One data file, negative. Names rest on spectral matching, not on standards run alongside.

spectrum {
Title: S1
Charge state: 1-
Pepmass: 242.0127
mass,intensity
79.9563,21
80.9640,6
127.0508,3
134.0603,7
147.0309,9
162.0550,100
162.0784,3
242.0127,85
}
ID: No annotation. Retention 156 s. CE 40.

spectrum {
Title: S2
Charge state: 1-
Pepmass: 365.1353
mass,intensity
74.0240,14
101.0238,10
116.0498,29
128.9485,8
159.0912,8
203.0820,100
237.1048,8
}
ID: Ion C17H21N2O7-, likely [M-H]- of C17H22N2O7; structure open. Retention 156 s. CE 40.
Annotated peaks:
- m/z 74.0240 C2H4NO2-
- m/z 101.0238 C4H5O3-
- m/z 116.0498 C8H6N-
- m/z 159.0912 C10H11N2-
- m/z 203.0820 C11H11N2O2-
Possible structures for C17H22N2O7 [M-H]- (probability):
- 1-beta-D-Glucopyranosyl-L-tryptophan, NC(Cc1cn(C2OC(CO)C(O)C(O)C2O)c2ccccc12)C(=O)O (0.07)
- N-(1-Deoxy-1-fructosyl)tryptophan, O=C(O)C(Cc1c[nH]c2ccccc12)NCC1(O)OC(CO)C(O)C1O (0.05)
- NC(Cc1c[nH]c2ccccc12)C(=O)OCC1OC(O)C(O)C(O)C1O (0.05)
- NC(Cc1c[nH]c2ccccc12)C(=O)OCC1OC(O)(CO)C(O)C1O (0.03)
- NC(Cc1c[nH]c2ccccc12)C(=O)OC1C(O)OC(CO)C(O)C1O (0.03)
- not listed (0.77)

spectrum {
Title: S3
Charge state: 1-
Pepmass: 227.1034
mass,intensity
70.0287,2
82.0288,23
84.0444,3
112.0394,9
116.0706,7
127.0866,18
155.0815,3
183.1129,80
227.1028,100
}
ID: The ion is C10H15N2O4-. Class: Carboxylic acids and derivatives. Possibly formed in the source. Retention 156 s. CE 40.
Annotated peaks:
- m/z 82.0288 C4H4NO-
- m/z 112.0394 C5H6NO2-
- m/z 116.0706 C5H10NO2-
- m/z 127.0866 C6H11N2O-
- m/z 183.1129 C9H15N2O2- (CO2 lost)
- m/z 227.1028 C10H15N2O4- (precursor)

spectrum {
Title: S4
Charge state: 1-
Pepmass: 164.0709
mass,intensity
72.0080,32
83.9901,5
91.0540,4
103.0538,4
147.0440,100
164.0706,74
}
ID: The ion is C9H10NO2-. Retention 156 s. CE 40.
Annotated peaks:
- m/z 72.0080 C2H2NO2- (C7H8 lost)
- m/z 103.0538 C8H7- (CH3NO2 lost)
- m/z 147.0440 C9H7O2- (NH3 lost)
- m/z 164.0706 C9H10NO2- (precursor)

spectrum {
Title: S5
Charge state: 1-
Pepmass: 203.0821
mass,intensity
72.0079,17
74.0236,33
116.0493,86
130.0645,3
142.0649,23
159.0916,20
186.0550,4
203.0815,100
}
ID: Putatively Tryptophan (C11H12N2O2, [M-H]-): [nH]1cc(CC(N)C(=O)O)c2ccccc12 No standard was run, so an isomer is possible. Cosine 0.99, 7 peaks. Possibly an in-source product of S2. Retention 157 s. CE 40.
Annotated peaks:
- m/z 72.0079 C2H2NO2-
- m/z 74.0236 C2H4NO2- glycinate
- m/z 116.0493 C8H6N- (piece *c1c[nH]c2ccccc12)
- m/z 130.0645 C9H8N- (piece *Cc1c[nH]c2ccccc12)
- m/z 142.0649 C10H8N- (CH3NO2 lost)
- m/z 159.0916 C10H11N2- (CO2 lost)
- m/z 186.0550 C11H8NO2- (NH3 lost)
- m/z 203.0815 C11H11N2O2- (precursor)

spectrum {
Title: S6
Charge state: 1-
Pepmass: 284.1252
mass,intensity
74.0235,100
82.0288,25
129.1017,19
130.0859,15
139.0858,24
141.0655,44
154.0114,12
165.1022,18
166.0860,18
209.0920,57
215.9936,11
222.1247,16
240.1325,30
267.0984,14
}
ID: Ion C12H18N3O5-, likely [M-H]- of C12H19N3O5; structure open. Retention 157 s. CE 40.
Annotated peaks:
- m/z 74.0235 C2H4NO2-
- m/z 82.0288 C4H4NO-
- m/z 129.1017 C6H13N2O-
- m/z 130.0859 C6H12NO2-
- m/z 139.0858 C7H11N2O-
- m/z 141.0655 C6H9N2O2-
- m/z 165.1022 C9H13N2O-
- m/z 166.0860 C9H12NO2-
- m/z 209.0920 C10H13N2O3- (C2H5NO2 lost)
- m/z 222.1247 C11H16N3O2- (CH2O3 lost)
- m/z 240.1325 C11H18N3O3- (CO2 lost)
- m/z 267.0984 C12H15N2O5- (NH3 lost)
Possible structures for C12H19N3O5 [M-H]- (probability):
- CC(C)C(NC(=O)C1CCC(=O)N1)C(=O)NCC(=O)O (in silico) (0.20)
- not listed (0.80)

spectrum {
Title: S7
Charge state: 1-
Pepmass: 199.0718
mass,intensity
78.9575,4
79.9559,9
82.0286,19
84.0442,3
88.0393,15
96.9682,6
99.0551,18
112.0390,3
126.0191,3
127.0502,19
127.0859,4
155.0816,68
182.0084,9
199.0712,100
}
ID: The ion is C8H11N2O4-. Retention 157 s. CE 40.
Annotated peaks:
- m/z 82.0286 C4H4NO-
- m/z 84.0442 C4H6NO-
- m/z 88.0393 C3H6NO2-
- m/z 99.0551 C4H7N2O-
- m/z 112.0390 C5H6NO2- (C3H5NO2 lost)
- m/z 127.0502 C5H7N2O2- (C3H4O2 lost)
- m/z 127.0859 C6H11N2O- (C2O3 lost)
- m/z 155.0816 C7H11N2O2- (CO2 lost)
- m/z 199.0712 C8H11N2O4- (precursor)

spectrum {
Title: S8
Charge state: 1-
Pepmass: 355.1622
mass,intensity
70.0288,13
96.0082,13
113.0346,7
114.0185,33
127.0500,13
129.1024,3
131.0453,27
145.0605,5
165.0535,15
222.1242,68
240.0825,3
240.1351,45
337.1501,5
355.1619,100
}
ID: The ion is C15H23N4O6-. Possibly formed in the source. Retention 157 s. CE 40.
Annotated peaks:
- m/z 70.0288 C3H4NO-
- m/z 96.0082 C4H2NO2-
- m/z 113.0346 C4H5N2O2-
- m/z 114.0185 C4H4NO3-
- m/z 127.0500 C5H7N2O2-
- m/z 129.1024 C6H13N2O-
- m/z 131.0453 C4H7N2O3-
- m/z 145.0605 C5H9N2O3-
- m/z 165.0535 C9H9O3-
- m/z 337.1501 C15H21N4O5- (H2O lost)
- m/z 355.1619 C15H23N4O6- (precursor)

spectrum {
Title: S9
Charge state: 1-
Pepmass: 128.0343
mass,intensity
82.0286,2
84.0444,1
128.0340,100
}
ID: The ion is C5H6NO3-. Possibly formed in the source. Retention 158 s. CE 40.
Annotated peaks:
- m/z 82.0286 C4H4NO- (CH2O2 lost)
- m/z 84.0444 C4H6NO- (CO2 lost)
- m/z 128.0340 C5H6NO3- (precursor)

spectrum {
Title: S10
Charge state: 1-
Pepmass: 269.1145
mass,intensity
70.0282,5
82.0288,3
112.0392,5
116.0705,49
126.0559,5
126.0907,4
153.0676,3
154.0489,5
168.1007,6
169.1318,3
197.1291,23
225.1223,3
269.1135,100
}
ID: Ion C12H17N2O5-, likely [M-H]- of C12H18N2O5; structure open. Retention 158 s. CE 40.
Annotated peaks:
- m/z 70.0282 C3H4NO-
- m/z 82.0288 C4H4NO-
- m/z 112.0392 C5H6NO2-
- m/z 116.0705 C5H10NO2-
- m/z 126.0559 C6H8NO2-
- m/z 126.0907 C7H12NO-
- m/z 154.0489 C7H8NO3-
- m/z 168.1007 C9H14NO2-
- m/z 169.1318 C9H17N2O- (C3O4 lost)
- m/z 197.1291 C10H17N2O2- (C2O3 lost)
- m/z 225.1223 C11H17N2O3- (CO2 lost)
- m/z 269.1135 C12H17N2O5- (precursor)

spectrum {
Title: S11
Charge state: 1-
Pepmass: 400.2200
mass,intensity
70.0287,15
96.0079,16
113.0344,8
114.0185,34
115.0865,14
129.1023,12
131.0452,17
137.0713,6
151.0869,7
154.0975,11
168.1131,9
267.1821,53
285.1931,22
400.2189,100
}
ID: Ion C17H30N5O6-, likely [M-H]- of C17H31N5O6; structure open. Retention 158 s. CE 40.
Annotated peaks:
- m/z 70.0287 C3H4NO-
- m/z 96.0079 C4H2NO2-
- m/z 113.0344 C4H5N2O2-
- m/z 114.0185 C4H4NO3-
- m/z 115.0865 C5H11N2O-
- m/z 129.1023 C6H13N2O-
- m/z 131.0452 C4H7N2O3-
- m/z 137.0713 C7H9N2O-
- m/z 151.0869 C8H11N2O-
- m/z 154.0975 C7H12N3O-
- m/z 168.1131 C8H14N3O-
- m/z 400.2189 C17H30N5O6- (precursor)

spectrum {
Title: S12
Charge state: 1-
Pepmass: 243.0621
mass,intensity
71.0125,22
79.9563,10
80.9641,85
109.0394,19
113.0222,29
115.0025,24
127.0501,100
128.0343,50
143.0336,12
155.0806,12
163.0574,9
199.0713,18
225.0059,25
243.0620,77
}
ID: The ion is C9H11N2O6-. Retention 158 s. CE 40.
Annotated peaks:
- m/z 71.0125 C3H3O2-
- m/z 109.0394 C5H5N2O-
- m/z 113.0222 C5H5O3-
- m/z 115.0025 C4H3O4-
- m/z 127.0501 C5H7N2O2-
- m/z 128.0343 C5H6NO3-
- m/z 143.0336 C6H7O4-
- m/z 155.0806 C7H11N2O2- (C2O4 lost)
- m/z 199.0713 C8H11N2O4- (CO2 lost)
- m/z 243.0620 C9H11N2O6- (precursor)

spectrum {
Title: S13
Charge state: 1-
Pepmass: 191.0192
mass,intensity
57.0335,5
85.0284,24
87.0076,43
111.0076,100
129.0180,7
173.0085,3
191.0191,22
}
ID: Neutral formula C6H8O7 ([M-H]-); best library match Citric acid, SMILES O=C(O)CC(O)(CC(=O)O)C(=O)O. Isomers are not excluded. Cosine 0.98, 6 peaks. Retention 159 s. CE 40.
Annotated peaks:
- m/z 57.0335 C3H5O-
- m/z 85.0284 C4H5O2-
- m/z 87.0076 C3H3O3-
- m/z 111.0076 C5H3O3- (CH4O4 lost)
- m/z 129.0180 C5H5O4- (CH2O3 lost)
- m/z 173.0085 C6H5O6- (H2O lost)
- m/z 191.0191 C6H7O7- (precursor)

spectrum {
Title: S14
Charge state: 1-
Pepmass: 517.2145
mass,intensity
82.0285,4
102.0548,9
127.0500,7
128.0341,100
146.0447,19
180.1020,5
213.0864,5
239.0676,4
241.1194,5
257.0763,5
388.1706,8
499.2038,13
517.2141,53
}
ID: Ion C21H33N4O11-, likely [M-H]- of C21H34N4O11; structure open. Retention 159 s. CE 40.
Annotated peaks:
- m/z 82.0285 C4H4NO-
- m/z 102.0548 C4H8NO2-
- m/z 127.0500 C5H7N2O2-
- m/z 128.0341 C5H6NO3-
- m/z 146.0447 C5H8NO4-
- m/z 180.1020 C10H14NO2-
- m/z 213.0864 C9H13N2O4-
- m/z 257.0763 C10H13N2O6-
- m/z 388.1706 C16H26N3O8-
- m/z 499.2038 C21H31N4O10- (H2O lost)
- m/z 517.2141 C21H33N4O11- (precursor)

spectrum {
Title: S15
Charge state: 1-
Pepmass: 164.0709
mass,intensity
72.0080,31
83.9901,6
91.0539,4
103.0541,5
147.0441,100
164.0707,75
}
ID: The ion is C9H10NO2-. Retention 160 s. CE 40.
Annotated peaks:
- m/z 72.0080 C2H2NO2- (C7H8 lost)
- m/z 103.0541 C8H7- (CH3NO2 lost)
- m/z 147.0441 C9H7O2- (NH3 lost)
- m/z 164.0707 C9H10NO2- (precursor)

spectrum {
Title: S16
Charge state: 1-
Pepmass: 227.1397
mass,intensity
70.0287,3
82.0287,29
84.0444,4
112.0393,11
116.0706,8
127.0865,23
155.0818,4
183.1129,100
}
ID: The ion is C11H19N2O3-. Retention 160 s. CE 40.
Annotated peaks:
- m/z 82.0287 C4H4NO-
- m/z 112.0393 C5H6NO2-
- m/z 116.0706 C5H10NO2-
- m/z 127.0865 C6H11N2O-
- m/z 183.1129 C9H15N2O2- (C2H4O lost)

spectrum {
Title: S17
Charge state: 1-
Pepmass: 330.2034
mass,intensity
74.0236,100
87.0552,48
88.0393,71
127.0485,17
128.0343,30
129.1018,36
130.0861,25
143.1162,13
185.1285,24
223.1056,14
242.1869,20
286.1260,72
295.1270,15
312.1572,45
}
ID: Ion C15H28N3O5-, likely [M-H]- of C15H29N3O5; structure open. Retention 160 s. CE 40.
Annotated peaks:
- m/z 74.0236 C2H4NO2-
- m/z 87.0552 C3H7N2O-
- m/z 88.0393 C3H6NO2-
- m/z 128.0343 C5H6NO3-
- m/z 129.1018 C6H13N2O-
- m/z 130.0861 C6H12NO2-
- m/z 185.1285 C9H17N2O2-

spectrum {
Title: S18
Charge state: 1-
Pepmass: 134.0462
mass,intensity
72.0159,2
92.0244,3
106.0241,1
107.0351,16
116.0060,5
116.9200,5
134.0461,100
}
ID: Unknown. Retention 160 s. CE 40.

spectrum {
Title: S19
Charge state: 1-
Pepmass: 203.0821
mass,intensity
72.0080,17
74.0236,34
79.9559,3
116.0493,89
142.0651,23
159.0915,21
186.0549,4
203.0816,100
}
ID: Neutral formula C11H12N2O2 ([M-H]-); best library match Tryptophan, SMILES NC(Cc1c[nH]c2ccccc12)C(=O)O. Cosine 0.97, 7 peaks. Retention 160 s. CE 40.
Annotated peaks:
- m/z 72.0080 C2H2NO2-
- m/z 74.0236 C2H4NO2- glycinate
- m/z 116.0493 C8H6N- (piece *c1c[nH]c2ccccc12)
- m/z 142.0651 C10H8N- (CH3NO2 lost)
- m/z 159.0915 C10H11N2- (CO2 lost)
- m/z 186.0549 C11H8NO2- (NH3 lost)
- m/z 203.0816 C11H11N2O2- (precursor)

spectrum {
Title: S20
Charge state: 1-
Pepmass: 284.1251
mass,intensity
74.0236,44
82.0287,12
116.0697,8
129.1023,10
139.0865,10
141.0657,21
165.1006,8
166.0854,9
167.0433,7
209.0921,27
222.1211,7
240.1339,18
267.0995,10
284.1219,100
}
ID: Ion C12H18N3O5-, likely [M-H]- of C12H19N3O5; structure open. Retention 160 s. CE 40.
Annotated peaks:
- m/z 74.0236 C2H4NO2-
- m/z 82.0287 C4H4NO-
- m/z 116.0697 C5H10NO2-
- m/z 129.1023 C6H13N2O-
- m/z 139.0865 C7H11N2O-
- m/z 141.0657 C6H9N2O2-
- m/z 165.1006 C9H13N2O-
- m/z 166.0854 C9H12NO2-
- m/z 167.0433 C7H7N2O3-
- m/z 209.0921 C10H13N2O3- (C2H5NO2 lost)
- m/z 222.1211 C11H16N3O2- (CH2O3 lost)
- m/z 240.1339 C11H18N3O3- (CO2 lost)
- m/z 284.1219 C12H18N3O5- (precursor)
Possible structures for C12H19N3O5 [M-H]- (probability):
- CC(C)C(NC(=O)C1CCC(=O)N1)C(=O)NCC(=O)O (in silico) (0.20)
- not listed (0.80)

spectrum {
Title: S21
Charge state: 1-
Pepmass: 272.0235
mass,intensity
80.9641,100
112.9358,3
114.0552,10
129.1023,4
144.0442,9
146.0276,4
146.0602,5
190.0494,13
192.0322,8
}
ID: Formula C10H11NO6S ([M-H]-), rings plus double bonds: 6. No structure assigned. Retention 160 s. CE 40.
Annotated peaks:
- m/z 80.9641 HO3S-
- m/z 144.0442 C9H6NO-
- m/z 146.0602 C9H8NO-
- m/z 190.0494 C10H8NO3- (H2O3S lost)

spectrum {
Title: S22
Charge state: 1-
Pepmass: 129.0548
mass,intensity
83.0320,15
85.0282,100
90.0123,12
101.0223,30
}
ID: The ion is C6H9O3-. Retention 160 s. CE 40.
Annotated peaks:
- m/z 85.0282 C4H5O2- (C2H4O lost)
- m/z 101.0223 C4H5O3- (C2H4 lost)

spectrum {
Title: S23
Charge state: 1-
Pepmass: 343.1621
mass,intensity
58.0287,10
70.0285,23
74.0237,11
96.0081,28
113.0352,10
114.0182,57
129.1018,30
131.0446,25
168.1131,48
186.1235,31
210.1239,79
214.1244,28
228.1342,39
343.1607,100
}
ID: Ion C14H23N4O6-, likely [M-H]- of C14H24N4O6; structure open. Retention 161 s. CE 40.
Annotated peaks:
- m/z 58.0287 C2H4NO-
- m/z 70.0285 C3H4NO-
- m/z 74.0237 C2H4NO2-
- m/z 96.0081 C4H2NO2-
- m/z 113.0352 C4H5N2O2-
- m/z 114.0182 C4H4NO3-
- m/z 129.1018 C6H13N2O-
- m/z 131.0446 C4H7N2O3-
- m/z 168.1131 C8H14N3O-
- m/z 186.1235 C8H16N3O2-
- m/z 210.1239 C10H16N3O2-
- m/z 228.1342 C10H18N3O3-
- m/z 343.1607 C14H23N4O6- (precursor)

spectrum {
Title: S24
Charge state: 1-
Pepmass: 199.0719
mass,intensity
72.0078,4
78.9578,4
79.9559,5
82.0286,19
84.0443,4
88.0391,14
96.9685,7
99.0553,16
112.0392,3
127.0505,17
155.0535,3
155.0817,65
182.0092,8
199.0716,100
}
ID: The ion is C8H11N2O4-. Retention 161 s. CE 40.
Annotated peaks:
- m/z 72.0078 C2H2NO2-
- m/z 82.0286 C4H4NO-
- m/z 84.0443 C4H6NO-
- m/z 88.0391 C3H6NO2-
- m/z 99.0553 C4H7N2O-
- m/z 112.0392 C5H6NO2- (C3H5NO2 lost)
- m/z 127.0505 C5H7N2O2- (C3H4O2 lost)
- m/z 155.0817 C7H11N2O2- (CO2 lost)
- m/z 199.0716 C8H11N2O4- (precursor)

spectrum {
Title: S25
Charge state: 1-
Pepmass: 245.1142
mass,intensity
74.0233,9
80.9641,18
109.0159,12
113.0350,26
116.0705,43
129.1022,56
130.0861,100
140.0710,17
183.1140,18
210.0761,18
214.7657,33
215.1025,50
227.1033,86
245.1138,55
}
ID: Ion C10H17N2O5-, likely [M-H]- of C10H18N2O5; structure open. Retention 161 s. CE 40.
Annotated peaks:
- m/z 74.0233 C2H4NO2-
- m/z 113.0350 C4H5N2O2-
- m/z 116.0705 C5H10NO2-
- m/z 129.1022 C6H13N2O-
- m/z 130.0861 C6H12NO2-
- m/z 140.0710 C7H10NO2-
- m/z 210.0761 C10H12NO4- (H2O + NH3 lost)
- m/z 215.1025 C9H15N2O4- (CH2O lost)
- m/z 227.1033 C10H15N2O4- (H2O lost)
- m/z 245.1138 C10H17N2O5- (precursor)
Possible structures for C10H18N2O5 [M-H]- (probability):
- CC(=O)NC(CO)C(=O)NC(C(=O)O)C(C)C (in silico) (0.19)
- not listed (0.81)

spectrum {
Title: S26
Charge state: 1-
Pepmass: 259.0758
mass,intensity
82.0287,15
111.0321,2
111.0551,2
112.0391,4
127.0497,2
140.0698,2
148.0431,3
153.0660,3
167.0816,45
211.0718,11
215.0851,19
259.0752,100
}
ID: The ion is C10H15N2O4S-. Class: Carboxylic acids and derivatives. Retention 161 s. CE 40.
Annotated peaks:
- m/z 82.0287 C4H4NO-
- m/z 112.0391 C5H6NO2-
- m/z 127.0497 C5H7N2O2-
- m/z 148.0431 C5H10NO2S-
- m/z 153.0660 C7H9N2O2-
- m/z 167.0816 C8H11N2O2- (C2H4O2S lost)
- m/z 211.0718 C9H11N2O4- (CH4S lost)
- m/z 215.0851 C9H15N2O2S- (CO2 lost)
- m/z 259.0752 C10H15N2O4S- (precursor)

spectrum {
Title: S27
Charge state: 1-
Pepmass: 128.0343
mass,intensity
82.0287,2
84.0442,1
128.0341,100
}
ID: The ion is C5H6NO3-. Possibly formed in the source. Retention 161 s. CE 40.
Annotated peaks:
- m/z 82.0287 C4H4NO- (CH2O2 lost)
- m/z 84.0442 C4H6NO- (CO2 lost)
- m/z 128.0341 C5H6NO3- (precursor)

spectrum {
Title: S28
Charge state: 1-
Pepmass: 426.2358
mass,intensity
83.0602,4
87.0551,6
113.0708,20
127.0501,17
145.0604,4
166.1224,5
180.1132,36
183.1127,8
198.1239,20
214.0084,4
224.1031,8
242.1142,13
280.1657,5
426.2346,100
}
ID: The ion is C19H32N5O6-. Class: Polypeptides. Retention 161 s. CE 40.
Annotated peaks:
- m/z 83.0602 C4H7N2-
- m/z 87.0551 C3H7N2O-
- m/z 113.0708 C5H9N2O-
- m/z 127.0501 C5H7N2O2-
- m/z 145.0604 C5H9N2O3-
- m/z 166.1224 C10H16NO-
- m/z 180.1132 C9H14N3O-
- m/z 183.1127 C9H15N2O2-
- m/z 198.1239 C9H16N3O2-
- m/z 214.0084 C6H4N3O6-
- m/z 224.1031 C10H14N3O3-
- m/z 426.2346 C19H32N5O6- (precursor)

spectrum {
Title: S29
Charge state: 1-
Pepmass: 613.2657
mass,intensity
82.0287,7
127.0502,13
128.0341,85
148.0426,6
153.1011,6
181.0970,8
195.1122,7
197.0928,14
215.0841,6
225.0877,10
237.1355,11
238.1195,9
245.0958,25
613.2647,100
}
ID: No annotation. Retention 161 s. CE 40.

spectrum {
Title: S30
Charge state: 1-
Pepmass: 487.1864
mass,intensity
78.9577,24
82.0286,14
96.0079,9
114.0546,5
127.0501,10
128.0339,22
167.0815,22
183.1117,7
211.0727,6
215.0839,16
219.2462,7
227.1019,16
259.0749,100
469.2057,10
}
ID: No confident match or formula. Retention 161 s. CE 40.

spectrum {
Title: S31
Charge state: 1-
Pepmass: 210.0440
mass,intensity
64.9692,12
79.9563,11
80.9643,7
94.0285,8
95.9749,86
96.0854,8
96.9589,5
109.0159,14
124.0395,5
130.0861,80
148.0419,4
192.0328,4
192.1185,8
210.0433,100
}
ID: Ion C6H12NO5S-, likely [M-H]- of C6H13NO5S; structure open. Retention 161 s. CE 40.
Annotated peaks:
- m/z 64.9692 HO2S-
- m/z 80.9643 HO3S-
- m/z 94.0285 C5H4NO-
- m/z 96.9589 HO4S-
- m/z 124.0395 C6H6NO2- (H6O3S lost)
- m/z 130.0861 C6H12NO2- (SO3 lost)
- m/z 148.0419 C5H10NO2S- (CH2O3 lost)
- m/z 192.0328 C6H10NO4S- (H2O lost)
- m/z 210.0433 C6H12NO5S- (precursor)
Possible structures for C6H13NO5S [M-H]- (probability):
- 4-methyl-2-(sulfoamino)pentanoic acid, CC(C)CC(NS(=O)(=O)O)C(=O)O (0.30)
- 3-methyl-2-(sulfoamino)pentanoic acid, CCC(C)C(NS(=O)(=O)O)C(=O)O (0.21)
- not listed (0.49)

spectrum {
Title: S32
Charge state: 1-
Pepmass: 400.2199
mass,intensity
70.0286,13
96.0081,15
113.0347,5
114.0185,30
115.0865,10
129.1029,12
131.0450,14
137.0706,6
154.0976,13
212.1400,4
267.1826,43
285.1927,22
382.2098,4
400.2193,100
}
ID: Ion C17H30N5O6-, likely [M-H]- of C17H31N5O6; structure open. Class: Polypeptides. Retention 162 s. CE 40.
Annotated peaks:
- m/z 70.0286 C3H4NO-
- m/z 96.0081 C4H2NO2-
- m/z 113.0347 C4H5N2O2-
- m/z 114.0185 C4H4NO3-
- m/z 115.0865 C5H11N2O-
- m/z 129.1029 C6H13N2O-
- m/z 131.0450 C4H7N2O3-
- m/z 137.0706 C7H9N2O-
- m/z 154.0976 C7H12N3O-
- m/z 400.2193 C17H30N5O6- (precursor)

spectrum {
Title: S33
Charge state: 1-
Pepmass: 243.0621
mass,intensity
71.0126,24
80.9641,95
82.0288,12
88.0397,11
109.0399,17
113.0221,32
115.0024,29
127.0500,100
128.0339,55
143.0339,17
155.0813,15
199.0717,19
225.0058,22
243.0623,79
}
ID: The ion is C9H11N2O6-. Retention 162 s. CE 40.
Annotated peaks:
- m/z 71.0126 C3H3O2-
- m/z 82.0288 C4H4NO-
- m/z 88.0397 C3H6NO2-
- m/z 109.0399 C5H5N2O-
- m/z 113.0221 C5H5O3-
- m/z 115.0024 C4H3O4-
- m/z 127.0500 C5H7N2O2-
- m/z 128.0339 C5H6NO3-
- m/z 143.0339 C6H7O4-
- m/z 155.0813 C7H11N2O2- (C2O4 lost)
- m/z 199.0717 C8H11N2O4- (CO2 lost)
- m/z 243.0623 C9H11N2O6- (precursor)
